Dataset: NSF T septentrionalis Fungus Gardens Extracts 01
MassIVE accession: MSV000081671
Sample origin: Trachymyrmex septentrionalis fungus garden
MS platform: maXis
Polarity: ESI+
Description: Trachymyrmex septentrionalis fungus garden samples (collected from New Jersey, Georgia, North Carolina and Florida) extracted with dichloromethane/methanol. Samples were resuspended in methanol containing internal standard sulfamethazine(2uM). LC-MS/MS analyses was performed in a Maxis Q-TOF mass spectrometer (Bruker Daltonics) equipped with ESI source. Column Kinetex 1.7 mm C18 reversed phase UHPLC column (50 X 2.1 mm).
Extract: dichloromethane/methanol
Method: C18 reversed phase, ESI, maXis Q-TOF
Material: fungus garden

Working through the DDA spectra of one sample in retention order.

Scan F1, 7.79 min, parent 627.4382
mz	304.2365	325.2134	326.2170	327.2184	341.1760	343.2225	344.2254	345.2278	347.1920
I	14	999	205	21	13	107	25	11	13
assignment	-	C20H30NaO2+	-	-	-	C20H32NaO3+	-	-	-
Annotation?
Ion formula C40H60NaO4+; adduct and structure open. Likely class: Prenol lipids. Estimated probability 0.98.

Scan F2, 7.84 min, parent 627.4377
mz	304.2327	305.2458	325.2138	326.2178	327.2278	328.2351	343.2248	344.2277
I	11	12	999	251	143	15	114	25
assignment	-	-	C20H30NaO2+	-	C20H32NaO2+	-	-	-
What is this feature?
Ion formula C40H60NaO4+; adduct and structure open. Likely class: Prenol lipids. Estimated probability 0.98.

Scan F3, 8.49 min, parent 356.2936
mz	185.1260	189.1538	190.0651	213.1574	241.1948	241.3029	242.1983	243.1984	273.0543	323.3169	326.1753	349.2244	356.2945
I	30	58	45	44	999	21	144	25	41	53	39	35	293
assignment	-	-	-	-	C18H25+ loss of C6H13NO	-	-	-	-	-	-	-	C24H38NO+ (precursor)
Which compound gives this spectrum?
Ion formula C24H38NO+; adduct and structure open. Estimated probability 0.95.

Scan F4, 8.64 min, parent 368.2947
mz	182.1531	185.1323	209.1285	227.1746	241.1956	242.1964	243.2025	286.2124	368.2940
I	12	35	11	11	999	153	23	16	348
assignment	-	-	-	-	C18H25+ loss of C7H13NO	-	-	-	C25H38NO+ (precursor)
Identity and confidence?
Ion formula C25H38NO+; adduct and structure open. Estimated probability 1.00.

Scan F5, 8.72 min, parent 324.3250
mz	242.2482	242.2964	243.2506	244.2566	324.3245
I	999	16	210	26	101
assignment	C15H32NO+ loss of C6H10	-	-	-	C21H42NO+ (precursor)
Identity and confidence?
C21H42NO+; most likely C21H41NO as [M+H]+. No structure assigned. Estimated probability 0.96.
Chance of each structure for C21H41NO [M+H]+: CCCCCCCCCCCCCCC(=O)NC1CCCCC1 (in silico) 10%; not listed 90%

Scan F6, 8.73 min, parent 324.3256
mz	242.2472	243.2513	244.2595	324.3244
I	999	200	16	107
assignment	C15H32NO+ loss of C6H10	-	-	C21H42NO+ (precursor)
What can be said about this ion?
C21H42NO+; most likely C21H41NO as [M+H]+. No structure assigned. Estimated probability 0.96.
Chance of each structure for C21H41NO [M+H]+: CCCCCCCCCCCCCCC(=O)NC1CCCCC1 (in silico) 10%; not listed 90%

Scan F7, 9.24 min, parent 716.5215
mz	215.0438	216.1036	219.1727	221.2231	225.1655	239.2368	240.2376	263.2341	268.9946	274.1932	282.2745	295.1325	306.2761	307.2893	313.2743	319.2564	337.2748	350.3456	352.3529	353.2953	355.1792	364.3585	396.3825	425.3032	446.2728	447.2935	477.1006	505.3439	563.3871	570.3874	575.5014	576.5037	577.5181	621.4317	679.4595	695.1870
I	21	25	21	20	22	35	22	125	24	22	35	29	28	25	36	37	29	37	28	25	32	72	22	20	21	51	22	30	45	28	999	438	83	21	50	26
assignment	-	-	-	-	-	-	-	-	-	-	-	-	-	-	-	-	-	-	-	-	-	C24H46NO+	-	-	-	-	-	-	-	-	C37H67O4+ loss of C2H8NO4P	-	C37H69O4+ loss of C2H6NO4P	-	-	-
Best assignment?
PE 34:2, C39H74NO8P, [M+H]+; phosphatidylethanolamine by its class-specific fragments.

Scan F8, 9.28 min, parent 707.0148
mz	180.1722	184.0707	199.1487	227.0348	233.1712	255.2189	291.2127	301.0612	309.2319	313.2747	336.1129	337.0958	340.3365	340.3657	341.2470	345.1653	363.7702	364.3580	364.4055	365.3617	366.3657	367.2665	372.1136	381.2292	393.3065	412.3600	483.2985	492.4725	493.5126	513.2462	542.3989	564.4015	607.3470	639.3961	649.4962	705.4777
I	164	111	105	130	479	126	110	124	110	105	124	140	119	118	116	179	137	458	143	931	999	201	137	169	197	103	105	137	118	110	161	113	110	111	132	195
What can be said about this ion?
Unassigned.

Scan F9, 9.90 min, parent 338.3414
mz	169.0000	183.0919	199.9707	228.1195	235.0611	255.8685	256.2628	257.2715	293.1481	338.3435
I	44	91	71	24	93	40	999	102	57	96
assignment	-	-	-	-	-	-	C16H34NO+ loss of C6H10	-	-	C22H44NO+ (precursor)
Which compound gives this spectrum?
Ion formula C22H44NO+; adduct and structure open. Estimated probability 0.92.
Chance of each structure for C22H43NO [M+H]+: N-cyclohexylhexadecanamide, CCCCCCCCCCCCCCCC(=O)NC1CCCCC1 22%; not listed 78%

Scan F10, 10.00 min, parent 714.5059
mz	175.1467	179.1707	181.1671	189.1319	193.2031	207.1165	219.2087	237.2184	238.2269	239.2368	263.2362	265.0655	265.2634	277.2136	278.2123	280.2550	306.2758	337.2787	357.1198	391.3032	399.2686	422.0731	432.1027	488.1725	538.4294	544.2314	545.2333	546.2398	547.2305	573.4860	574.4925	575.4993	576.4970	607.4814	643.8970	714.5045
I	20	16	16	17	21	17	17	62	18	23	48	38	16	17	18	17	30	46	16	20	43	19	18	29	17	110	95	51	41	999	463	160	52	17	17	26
assignment	-	-	-	-	-	-	-	-	-	-	C18H31O+	-	-	-	-	-	-	-	-	-	-	-	-	-	-	-	-	-	-	C37H65O4+ loss of C2H8NO4P	C37H66O4+•	-	-	-	-	C39H73NO8P+ (precursor)
What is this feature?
Fragments are those of a phosphatidylethanolamine. Mass fits PE 34:3, C39H72NO8P, as [M+H]+.

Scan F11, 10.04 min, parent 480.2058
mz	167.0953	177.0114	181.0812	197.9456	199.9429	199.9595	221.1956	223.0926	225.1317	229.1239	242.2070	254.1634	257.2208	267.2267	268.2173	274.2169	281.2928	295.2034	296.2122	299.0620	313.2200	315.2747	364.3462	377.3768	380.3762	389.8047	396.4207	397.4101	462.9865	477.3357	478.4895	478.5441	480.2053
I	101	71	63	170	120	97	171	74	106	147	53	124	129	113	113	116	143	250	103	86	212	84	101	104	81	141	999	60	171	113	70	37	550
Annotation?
No confident match or formula.

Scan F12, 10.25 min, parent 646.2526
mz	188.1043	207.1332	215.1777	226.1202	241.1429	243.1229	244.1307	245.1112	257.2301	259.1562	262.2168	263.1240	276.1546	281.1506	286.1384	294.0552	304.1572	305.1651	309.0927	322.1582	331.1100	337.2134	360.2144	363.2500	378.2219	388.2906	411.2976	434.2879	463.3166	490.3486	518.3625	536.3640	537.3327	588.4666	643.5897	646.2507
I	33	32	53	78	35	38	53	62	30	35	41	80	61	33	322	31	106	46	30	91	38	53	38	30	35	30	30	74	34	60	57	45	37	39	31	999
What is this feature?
No annotation.

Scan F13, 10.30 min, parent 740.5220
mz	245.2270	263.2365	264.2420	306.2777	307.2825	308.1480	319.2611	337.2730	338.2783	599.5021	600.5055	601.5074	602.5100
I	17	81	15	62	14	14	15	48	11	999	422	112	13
assignment	-	C18H31O+	-	C20H36NO+	-	-	-	C21H37O3+	-	C39H67O4+ loss of C2H8NO4P	-	-	-
Best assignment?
Fragments are those of a phosphatidylethanolamine. Mass fits PE 36:4, C41H74NO8P, as [M+H]+.

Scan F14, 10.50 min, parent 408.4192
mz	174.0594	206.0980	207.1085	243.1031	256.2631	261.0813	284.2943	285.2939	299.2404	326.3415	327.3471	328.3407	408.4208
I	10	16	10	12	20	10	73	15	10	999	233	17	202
assignment	-	-	-	-	-	-	C18H38NO+ loss of C9H16	-	-	C21H44NO+ loss of C6H10	-	-	C27H54NO+ (precursor)
Annotation?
C27H54NO+; most likely C27H53NO as [M+H]+. No structure assigned. Likely class: Fatty Acyls. Estimated probability 0.96.

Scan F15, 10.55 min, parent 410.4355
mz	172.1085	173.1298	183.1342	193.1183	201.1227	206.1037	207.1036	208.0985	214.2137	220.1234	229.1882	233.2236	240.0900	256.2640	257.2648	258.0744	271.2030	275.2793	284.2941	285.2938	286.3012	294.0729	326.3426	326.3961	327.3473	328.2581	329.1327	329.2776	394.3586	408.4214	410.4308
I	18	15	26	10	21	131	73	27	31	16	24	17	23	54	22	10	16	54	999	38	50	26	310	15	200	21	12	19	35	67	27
assignment	-	-	-	-	-	-	-	-	-	-	-	-	-	C16H34NO+ loss of C11H22	-	-	-	-	C18H38NO+ loss of C9H18	-	-	-	C21H44NO+ loss of C6H12	-	-	-	-	-	-	-	C27H56NO+ (precursor)
What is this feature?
C27H56NO+; most likely C27H55NO as [M+H]+. No structure assigned. Likely class: Fatty Acyls. Estimated probability 0.94.
Chance of each structure for C27H55NO [M+H]+: N-nonyloctadecanamide, CCCCCCCCCCCCCCCCCC(=O)NCCCCCCCCC 13%; N-(7-methyloctyl)octadecanamide, CCCCCCCCCCCCCCCCCC(=O)NCCCCCCC(C)C 4%; not listed 83%

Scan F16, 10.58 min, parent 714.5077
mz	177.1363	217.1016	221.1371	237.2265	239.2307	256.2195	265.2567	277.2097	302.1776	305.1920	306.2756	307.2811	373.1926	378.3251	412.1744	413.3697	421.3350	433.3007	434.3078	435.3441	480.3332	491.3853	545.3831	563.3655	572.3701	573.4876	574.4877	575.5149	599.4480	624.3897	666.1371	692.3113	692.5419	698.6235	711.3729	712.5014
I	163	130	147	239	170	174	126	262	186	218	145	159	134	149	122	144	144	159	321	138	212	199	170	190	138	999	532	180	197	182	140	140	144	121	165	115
assignment	-	C17H13+	-	-	-	-	-	-	-	-	-	-	C22H30O3P+	-	-	-	-	-	-	-	-	C27H56O5P+	-	-	C30H55NO7P+ loss of C9H18O	C37H65O4+ loss of C2H8NO4P	-	-	C37H62NO3P+•	-	-	-	-	-	-	-
Best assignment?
PE 34:3, C39H72NO8P, [M+H]+; phosphatidylethanolamine by its class-specific fragments.

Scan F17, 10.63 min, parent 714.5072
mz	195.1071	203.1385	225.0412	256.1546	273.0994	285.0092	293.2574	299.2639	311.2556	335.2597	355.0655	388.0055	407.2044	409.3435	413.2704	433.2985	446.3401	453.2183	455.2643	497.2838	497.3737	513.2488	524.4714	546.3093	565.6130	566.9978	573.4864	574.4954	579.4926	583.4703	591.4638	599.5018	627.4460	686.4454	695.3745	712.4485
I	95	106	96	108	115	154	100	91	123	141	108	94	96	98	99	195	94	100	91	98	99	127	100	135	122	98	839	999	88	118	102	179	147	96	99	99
assignment	-	-	-	C13H22NO4+	C15H15NO4+•	-	-	-	-	C24H33N+•	-	-	-	C22H50O4P+	-	-	C24H49NO4P+	-	-	-	C29H54O4P+	-	-	-	-	-	C37H65O4+ loss of C2H8NO4P	C33H69NO4P+ loss of C6H4O4	-	-	-	-	-	-	-	-
Identity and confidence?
PE 34:3, C39H72NO8P, [M+H]+; phosphatidylethanolamine by its class-specific fragments.

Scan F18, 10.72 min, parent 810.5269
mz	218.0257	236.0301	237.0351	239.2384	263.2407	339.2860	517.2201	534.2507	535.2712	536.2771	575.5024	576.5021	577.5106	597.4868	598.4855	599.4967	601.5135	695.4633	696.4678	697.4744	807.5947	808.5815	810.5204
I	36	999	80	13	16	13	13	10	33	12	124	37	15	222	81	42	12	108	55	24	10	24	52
assignment	-	C5H12NNaO6P+	-	-	-	-	-	-	-	-	-	-	-	-	-	-	-	-	-	-	-	-	C42H78NNaO10P+ (precursor)
Which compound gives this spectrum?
C42H78NNaO10P+; most likely C42H78NO10P as [M+Na]+. No structure assigned. Likely class: Glycerophospholipids. Estimated probability 0.93.
Chance of each structure for C42H78NO10P [M+Na]+: CCCCCC=CCC=CCCCCCCCC(=O)OC(COC(=O)CCCCCCCCCCCCCCC)COP(=O)(O)OCCNC(C)C(=O)O 46%; not listed 54%
